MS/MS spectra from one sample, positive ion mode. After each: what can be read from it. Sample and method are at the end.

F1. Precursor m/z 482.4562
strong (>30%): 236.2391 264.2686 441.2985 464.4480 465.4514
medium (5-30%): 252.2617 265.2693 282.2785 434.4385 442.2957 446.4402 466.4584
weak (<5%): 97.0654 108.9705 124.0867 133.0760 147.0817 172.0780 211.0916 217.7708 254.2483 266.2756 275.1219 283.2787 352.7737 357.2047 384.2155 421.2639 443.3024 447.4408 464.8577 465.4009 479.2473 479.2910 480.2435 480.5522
Level 3: Cer 30:1;O2 | C30H59NO3 | [M+H]+. tR 8.7 min.
Annotated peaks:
- 464.4480 = C30H58NO2+
- 446.4402 = C30H56NO+
- 434.4385 = C29H56NO+
- 282.2785 = C18H36NO+
- 264.2686 = C18H34N+
- 236.2391 = C16H30N+

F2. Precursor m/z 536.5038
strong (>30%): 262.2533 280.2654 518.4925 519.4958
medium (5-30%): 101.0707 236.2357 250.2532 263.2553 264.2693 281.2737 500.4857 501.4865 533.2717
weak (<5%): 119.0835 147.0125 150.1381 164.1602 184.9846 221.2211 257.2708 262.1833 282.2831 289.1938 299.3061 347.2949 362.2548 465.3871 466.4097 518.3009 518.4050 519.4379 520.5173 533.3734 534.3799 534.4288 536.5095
Ion C34H66NO3+, likely [M+H]+ of C34H65NO3; structure open. Likely class: Sphingolipids. Estimated probability 0.96. tR 9.3 min.
Annotated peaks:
- 536.5095 = C34H66NO3+ precursor
- 518.4925 = C34H64NO2+
- 500.4857 = C34H62NO+
- 280.2654 = C18H34NO+
- 264.2693 = C18H34N+
- 262.2533 = C18H32N+
- 250.2532 = C17H32N+
- 236.2357 = C16H30N+

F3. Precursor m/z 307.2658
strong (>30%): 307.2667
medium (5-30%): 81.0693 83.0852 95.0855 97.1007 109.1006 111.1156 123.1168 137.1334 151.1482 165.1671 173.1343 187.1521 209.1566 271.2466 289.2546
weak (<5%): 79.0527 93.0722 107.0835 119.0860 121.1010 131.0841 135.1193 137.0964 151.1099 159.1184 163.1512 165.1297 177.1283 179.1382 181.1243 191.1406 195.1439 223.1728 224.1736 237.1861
Ion formula C20H35O2+; adduct and structure open. Estimated probability 1.00. tR 7.4 min.
Annotated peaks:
- 307.2667 = C20H35O2+ precursor
- 289.2546 = C20H33O+
- 237.1861 = C15H25O2+
- 181.1243 = C11H17O2+
- 177.1283 = C12H17O+
- 159.1184 = C12H15+
- 151.1482 = C11H19+
- 137.1334 = C10H17+
- 137.0964 = C9H13O+
- 131.0841 = C10H11+
- 123.1168 = C9H15+
- 121.1010 = C9H13+
- 119.0860 = C9H11+
- 111.1156 = C8H15+
- 109.1006 = C8H13+
- 97.1007 = C7H13+
- 95.0855 = C7H11+
- 83.0852 = C6H11+
- 81.0693 = C6H9+
- 79.0527 = C6H7+

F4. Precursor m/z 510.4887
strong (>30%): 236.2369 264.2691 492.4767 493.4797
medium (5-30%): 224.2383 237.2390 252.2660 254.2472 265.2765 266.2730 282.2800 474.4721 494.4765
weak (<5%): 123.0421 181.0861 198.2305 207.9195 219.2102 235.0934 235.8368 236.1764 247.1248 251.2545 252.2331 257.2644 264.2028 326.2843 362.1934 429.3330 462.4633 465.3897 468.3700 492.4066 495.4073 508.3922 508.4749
Cer 32:1;O2, C32H63NO3, [M+H]+; ceramide by its class-specific fragments. tR 9.2 min.
Annotated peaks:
- 492.4767 = C32H62NO2+
- 474.4721 = C32H60NO+
- 462.4633 = C31H60NO+
- 282.2800 = C18H36NO+
- 264.2691 = C18H34N+
- 254.2472 = C16H32NO+
- 236.2369 = C16H30N+
- 224.2383 = C15H30N+

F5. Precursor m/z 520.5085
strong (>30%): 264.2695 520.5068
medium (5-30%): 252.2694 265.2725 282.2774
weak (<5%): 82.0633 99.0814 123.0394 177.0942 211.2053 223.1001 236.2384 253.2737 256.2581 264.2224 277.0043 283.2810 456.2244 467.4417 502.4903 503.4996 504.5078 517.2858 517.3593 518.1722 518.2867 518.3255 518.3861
Ion formula C34H66NO2+; adduct and structure open. Likely class: Sphingolipids. Estimated probability 1.00. tR 9.7 min.
Annotated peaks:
- 520.5068 = C34H66NO2+ precursor
- 282.2774 = C18H36NO+
- 264.2695 = C18H34N+
- 252.2694 = C17H34N+

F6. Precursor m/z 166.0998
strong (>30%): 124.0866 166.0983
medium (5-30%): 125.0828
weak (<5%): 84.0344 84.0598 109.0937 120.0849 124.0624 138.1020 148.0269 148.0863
Unknown. tR 10.3 min.

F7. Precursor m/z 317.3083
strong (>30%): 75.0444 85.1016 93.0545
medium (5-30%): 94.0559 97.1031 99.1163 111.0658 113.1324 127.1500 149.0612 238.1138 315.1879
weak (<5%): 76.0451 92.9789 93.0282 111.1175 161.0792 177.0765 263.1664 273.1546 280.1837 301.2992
Lipid MG O-16:0 (C19H40O3, [M+H]+); chains and positions are not fixed. Estimated probability 0.91. tR 7.4 min.
Annotated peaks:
- 127.1500 = C9H19+
- 113.1324 = C8H17+
- 111.1175 = C8H15+
- 99.1163 = C7H15+
- 93.0545 = C3H9O3+
- 85.1016 = C6H13+
- 75.0444 = C3H7O2+

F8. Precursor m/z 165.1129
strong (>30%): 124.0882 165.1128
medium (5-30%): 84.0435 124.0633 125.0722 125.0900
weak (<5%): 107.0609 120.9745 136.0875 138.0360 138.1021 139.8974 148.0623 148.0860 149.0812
Ion formula C8H13N4+; adduct and structure open. Estimated probability 1.00. tR 9.8 min.
Annotated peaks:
- 165.1128 = C8H13N4+ precursor
- 148.0860 = C8H10N3+
- 124.0882 = C6H10N3+
- 107.0609 = C6H7N2+

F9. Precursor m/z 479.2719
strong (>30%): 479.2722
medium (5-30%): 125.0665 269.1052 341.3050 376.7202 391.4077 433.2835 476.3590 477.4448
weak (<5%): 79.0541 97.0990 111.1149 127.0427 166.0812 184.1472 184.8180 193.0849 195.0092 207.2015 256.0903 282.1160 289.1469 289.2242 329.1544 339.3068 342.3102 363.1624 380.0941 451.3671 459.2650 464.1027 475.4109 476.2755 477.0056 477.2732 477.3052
Not annotated. tR 7.8 min.

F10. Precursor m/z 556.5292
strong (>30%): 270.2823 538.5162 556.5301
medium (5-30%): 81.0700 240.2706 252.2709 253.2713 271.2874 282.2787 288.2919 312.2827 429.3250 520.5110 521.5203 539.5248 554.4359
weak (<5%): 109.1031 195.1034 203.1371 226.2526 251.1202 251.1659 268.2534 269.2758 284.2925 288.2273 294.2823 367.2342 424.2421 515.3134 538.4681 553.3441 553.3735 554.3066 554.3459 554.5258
Ion C34H70NO4+, likely [M+H]+ of C34H69NO4; structure open. Likely class: Sphingolipids. Estimated probability 0.94. tR 9.2 min.
Annotated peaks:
- 556.5301 = C34H70NO4+ precursor
- 538.5162 = C34H68NO3+
- 520.5110 = C34H66NO2+
- 294.2823 = C19H36NO+
- 288.2919 = C17H38NO2+
- 284.2925 = C18H38NO+
- 282.2787 = C18H36NO+
- 270.2823 = C17H36NO+
- 252.2709 = C17H34N+
- 240.2706 = C16H34N+
- 226.2526 = C15H32N+
- 81.0700 = C6H9+

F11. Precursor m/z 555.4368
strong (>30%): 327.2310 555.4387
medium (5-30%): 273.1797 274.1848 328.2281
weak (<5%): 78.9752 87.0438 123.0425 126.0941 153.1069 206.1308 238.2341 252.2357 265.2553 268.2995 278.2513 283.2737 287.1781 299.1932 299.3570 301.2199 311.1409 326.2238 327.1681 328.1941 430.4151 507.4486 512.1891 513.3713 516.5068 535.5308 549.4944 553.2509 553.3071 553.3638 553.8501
Not annotated. tR 10.0 min.

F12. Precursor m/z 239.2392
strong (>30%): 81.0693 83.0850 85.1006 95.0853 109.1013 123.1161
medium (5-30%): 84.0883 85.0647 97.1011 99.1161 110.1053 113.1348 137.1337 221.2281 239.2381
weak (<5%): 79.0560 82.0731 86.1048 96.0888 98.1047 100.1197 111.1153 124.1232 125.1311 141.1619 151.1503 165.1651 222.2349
Ion formula C16H31O+; adduct and structure open. Likely class: Fatty Acyls. Estimated probability 1.00. tR 7.5 min.
Annotated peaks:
- 239.2381 = C16H31O+ precursor
- 221.2281 = C16H29+
- 137.1337 = C10H17+
- 123.1161 = C9H15+
- 111.1153 = C8H15+
- 109.1013 = C8H13+
- 99.1161 = C7H15+
- 97.1011 = C7H13+
- 95.0853 = C7H11+
- 85.1006 = C6H13+
- 85.0647 = C5H9O+
- 83.0850 = C6H11+
- 81.0693 = C6H9+

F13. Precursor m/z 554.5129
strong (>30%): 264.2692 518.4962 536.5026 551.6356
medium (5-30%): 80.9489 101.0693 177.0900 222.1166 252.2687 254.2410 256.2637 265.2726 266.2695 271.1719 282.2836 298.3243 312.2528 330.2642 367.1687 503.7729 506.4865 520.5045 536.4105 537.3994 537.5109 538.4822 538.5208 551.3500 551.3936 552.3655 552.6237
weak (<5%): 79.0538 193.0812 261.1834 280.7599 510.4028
Ion C34H68NO4+, likely [M+H]+ of C34H67NO4; structure open. Likely class: Organooxygen compounds. Estimated probability 0.94. tR 9.4 min.
Annotated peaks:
- 538.4822 = C33H64NO4+
- 536.5026 = C34H66NO3+
- 518.4962 = C34H64NO2+
- 330.2642 = C18H36NO4+
- 312.2528 = C18H34NO3+
- 264.2692 = C18H34N+
- 261.1834 = C17H25O2+
- 256.2637 = C16H34NO+
- 252.2687 = C17H34N+
- 177.0900 = C11H13O2+
- 79.0538 = C6H7+

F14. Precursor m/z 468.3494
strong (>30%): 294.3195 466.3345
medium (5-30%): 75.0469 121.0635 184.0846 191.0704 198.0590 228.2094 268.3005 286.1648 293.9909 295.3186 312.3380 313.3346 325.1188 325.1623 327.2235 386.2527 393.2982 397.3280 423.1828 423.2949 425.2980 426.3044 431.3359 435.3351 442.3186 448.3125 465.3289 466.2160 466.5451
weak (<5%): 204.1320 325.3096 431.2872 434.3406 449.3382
Not annotated. tR 7.9 min.

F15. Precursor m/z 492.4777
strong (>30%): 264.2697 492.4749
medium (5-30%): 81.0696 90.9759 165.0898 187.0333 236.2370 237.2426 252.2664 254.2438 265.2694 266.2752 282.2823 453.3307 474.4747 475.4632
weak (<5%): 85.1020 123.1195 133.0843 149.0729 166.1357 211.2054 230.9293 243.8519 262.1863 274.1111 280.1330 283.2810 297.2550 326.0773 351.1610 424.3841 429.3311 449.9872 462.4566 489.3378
Ion formula C32H62NO2+; adduct and structure open. Likely class: Sphingolipids. Estimated probability 0.93. tR 9.2 min.
Annotated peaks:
- 492.4749 = C32H62NO2+ precursor
- 282.2823 = C18H36NO+
- 264.2697 = C18H34N+
- 252.2664 = C17H34N+
- 236.2370 = C16H30N+
- 165.0898 = C10H13O2+
- 81.0696 = C6H9+

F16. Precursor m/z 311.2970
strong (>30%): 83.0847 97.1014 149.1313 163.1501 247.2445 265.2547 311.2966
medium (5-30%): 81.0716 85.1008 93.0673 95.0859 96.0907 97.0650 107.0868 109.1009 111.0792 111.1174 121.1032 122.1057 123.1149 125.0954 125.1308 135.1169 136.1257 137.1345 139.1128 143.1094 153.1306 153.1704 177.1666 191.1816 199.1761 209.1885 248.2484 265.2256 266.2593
Lipid FA 18:1 ethyl ester (C20H38O2, [M+H]+); chains and positions are not fixed. Estimated probability 0.95. tR 7.5 min.
Annotated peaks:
- 311.2966 = C20H39O2+ precursor
- 265.2547 = C18H33O+
- 247.2445 = C18H31+
- 209.1885 = C14H25O+
- 149.1313 = C11H17+
- 139.1128 = C9H15O+
- 135.1169 = C10H15+
- 125.0954 = C8H13O+
- 111.1174 = C8H15+
- 111.0792 = C7H11O+
- 109.1009 = C8H13+
- 107.0868 = C8H11+
- 97.1014 = C7H13+
- 97.0650 = C6H9O+
- 95.0859 = C7H11+
- 85.1008 = C6H13+
- 83.0847 = C6H11+
- 81.0716 = C6H9+

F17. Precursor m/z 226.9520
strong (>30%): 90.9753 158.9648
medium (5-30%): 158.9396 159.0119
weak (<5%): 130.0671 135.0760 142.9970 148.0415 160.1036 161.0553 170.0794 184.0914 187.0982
Unassigned. tR 9.9 min.

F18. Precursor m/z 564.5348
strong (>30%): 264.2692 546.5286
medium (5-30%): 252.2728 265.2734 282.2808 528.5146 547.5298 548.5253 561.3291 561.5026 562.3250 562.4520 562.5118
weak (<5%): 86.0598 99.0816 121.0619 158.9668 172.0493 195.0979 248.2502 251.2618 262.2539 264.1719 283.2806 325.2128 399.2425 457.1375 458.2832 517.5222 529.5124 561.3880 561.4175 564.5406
[M+H]+ of Cer 18:1;O2/18:1, C36H69NO3 (rule-based lipid annotation). tR 9.8 min.
Annotated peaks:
- 564.5406 = C36H70NO3+ precursor
- 546.5286 = C36H68NO2+
- 528.5146 = C36H66NO+
- 282.2808 = C18H36NO+
- 264.2692 = C18H34N+

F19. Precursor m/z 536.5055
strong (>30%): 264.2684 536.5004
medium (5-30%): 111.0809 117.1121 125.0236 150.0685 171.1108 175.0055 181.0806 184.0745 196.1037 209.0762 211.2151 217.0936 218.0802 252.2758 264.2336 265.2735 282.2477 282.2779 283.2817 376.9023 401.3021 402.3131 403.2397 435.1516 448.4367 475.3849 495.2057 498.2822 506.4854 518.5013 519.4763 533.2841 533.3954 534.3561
ceramide; Cer 18:1;O2/16:1; C34H65NO3; [M+H]+. Double-bond positions are not determined. tR 8.7 min.
Annotated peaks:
- 536.5004 = C34H66NO3+ precursor
- 519.4763 = C34H63O3+
- 282.2779 = C18H36NO+
- 264.2684 = C18H34N+
- 264.2336 = C17H30NO+
- 125.0236 = C6H5O3+
- 111.0809 = C7H11O+

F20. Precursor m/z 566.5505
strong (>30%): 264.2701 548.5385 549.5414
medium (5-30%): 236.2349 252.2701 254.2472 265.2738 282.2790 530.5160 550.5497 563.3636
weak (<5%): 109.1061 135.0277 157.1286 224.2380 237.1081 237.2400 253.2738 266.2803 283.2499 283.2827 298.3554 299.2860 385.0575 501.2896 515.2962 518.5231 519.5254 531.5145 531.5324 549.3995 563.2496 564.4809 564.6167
Fragments are those of a ceramide. Mass fits Cer 18:1;O2/18:0, C36H71NO3, as [M+H]+. tR 10.5 min.
Annotated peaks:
- 548.5385 = C36H70NO2+
- 282.2790 = C18H36NO+
- 264.2701 = C18H34N+
- 254.2472 = C16H32NO+
- 252.2701 = C17H34N+

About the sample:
Source: Homo sapiens
Instrument: impact
Clinical group: healthy
Extract: ethanol-water (9:1)
Time: day 2
Material: feces
Method: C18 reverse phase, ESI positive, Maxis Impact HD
Data set: Malawi Legume Study
Repository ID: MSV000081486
